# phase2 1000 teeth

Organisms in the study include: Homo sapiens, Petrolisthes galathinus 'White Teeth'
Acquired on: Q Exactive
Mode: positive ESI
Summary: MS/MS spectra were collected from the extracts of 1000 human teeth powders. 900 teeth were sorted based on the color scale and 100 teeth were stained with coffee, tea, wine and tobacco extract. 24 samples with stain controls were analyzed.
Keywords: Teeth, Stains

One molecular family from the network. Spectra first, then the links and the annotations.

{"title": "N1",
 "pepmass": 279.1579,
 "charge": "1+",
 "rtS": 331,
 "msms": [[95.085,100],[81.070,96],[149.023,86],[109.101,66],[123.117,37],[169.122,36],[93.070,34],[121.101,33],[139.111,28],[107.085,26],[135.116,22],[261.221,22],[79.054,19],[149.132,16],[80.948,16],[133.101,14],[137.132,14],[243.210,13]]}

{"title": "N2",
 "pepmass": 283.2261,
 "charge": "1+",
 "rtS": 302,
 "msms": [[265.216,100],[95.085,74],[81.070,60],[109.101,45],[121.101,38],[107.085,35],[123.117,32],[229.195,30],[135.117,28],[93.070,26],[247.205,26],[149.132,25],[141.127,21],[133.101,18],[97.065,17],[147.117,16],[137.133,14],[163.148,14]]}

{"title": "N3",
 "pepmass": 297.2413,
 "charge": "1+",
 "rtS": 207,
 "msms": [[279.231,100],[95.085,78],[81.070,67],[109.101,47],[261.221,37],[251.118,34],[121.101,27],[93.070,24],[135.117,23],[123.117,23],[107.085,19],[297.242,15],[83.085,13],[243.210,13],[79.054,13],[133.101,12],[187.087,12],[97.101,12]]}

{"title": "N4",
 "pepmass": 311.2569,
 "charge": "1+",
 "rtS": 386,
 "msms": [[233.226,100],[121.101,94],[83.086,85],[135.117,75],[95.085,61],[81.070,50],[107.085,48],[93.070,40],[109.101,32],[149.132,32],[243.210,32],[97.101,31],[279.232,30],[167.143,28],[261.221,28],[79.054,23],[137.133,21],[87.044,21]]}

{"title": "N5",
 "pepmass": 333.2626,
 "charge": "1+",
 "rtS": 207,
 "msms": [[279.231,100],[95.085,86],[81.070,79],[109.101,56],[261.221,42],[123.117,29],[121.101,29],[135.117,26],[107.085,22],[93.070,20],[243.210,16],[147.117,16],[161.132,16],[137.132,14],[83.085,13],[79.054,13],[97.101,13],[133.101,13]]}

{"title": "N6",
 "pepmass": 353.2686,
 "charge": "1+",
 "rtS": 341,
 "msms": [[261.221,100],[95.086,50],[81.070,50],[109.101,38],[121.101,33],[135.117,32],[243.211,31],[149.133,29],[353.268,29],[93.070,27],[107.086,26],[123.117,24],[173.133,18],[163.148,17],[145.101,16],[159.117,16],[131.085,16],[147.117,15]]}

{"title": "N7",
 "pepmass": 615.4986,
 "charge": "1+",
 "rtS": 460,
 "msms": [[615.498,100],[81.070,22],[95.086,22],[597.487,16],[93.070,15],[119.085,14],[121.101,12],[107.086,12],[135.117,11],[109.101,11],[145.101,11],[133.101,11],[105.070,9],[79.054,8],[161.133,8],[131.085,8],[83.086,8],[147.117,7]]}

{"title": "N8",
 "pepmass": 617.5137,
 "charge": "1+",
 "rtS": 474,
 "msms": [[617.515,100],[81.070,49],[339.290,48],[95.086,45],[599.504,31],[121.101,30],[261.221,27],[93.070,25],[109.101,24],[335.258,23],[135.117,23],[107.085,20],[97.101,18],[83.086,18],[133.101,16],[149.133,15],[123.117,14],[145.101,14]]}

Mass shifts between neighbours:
N8 vs N6: delta m/z 264.245, +C18H32O
N6 vs N3: delta m/z 56.027, +C3H4O
N7 vs N6: delta m/z 262.230, +C18H30O
N6 vs N4: delta m/z 42.012, +C2H2O
N6 vs N1: delta m/z 74.111, +C5H14
N5 vs N3: delta m/z 36.021, +H4O2
N3 vs N2: delta m/z 14.015, +CH2

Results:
N6: [M+H]+ of MG 18:3, C21H36O4.
N8: Tentative composition C39H69O5+.
N3: Ion formula C18H33O3+; adduct and structure open.
N7: Ion formula C39H67O5+; adduct and structure open. Class: Glycerolipids.
N4: Ion formula C19H35O3+; adduct and structure open.
N1: Ion C16H23O4+, likely [M+H]+ of C16H22O4; structure open.
N5: Ion C18H37O5+, likely [M+H]+ of C18H36O5; structure open. Class: Fatty Acyls. Estimated probability 1.00.
N2: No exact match. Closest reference: FA 18:2;O ([M+H]+ 297.2424), shifted by -14.0157 (-CH2). That gives C17H30O3 ([M+H]+). Reads as one CH2 fewer (demethylated form or lower homolog). The scaffold is a hypothesis.
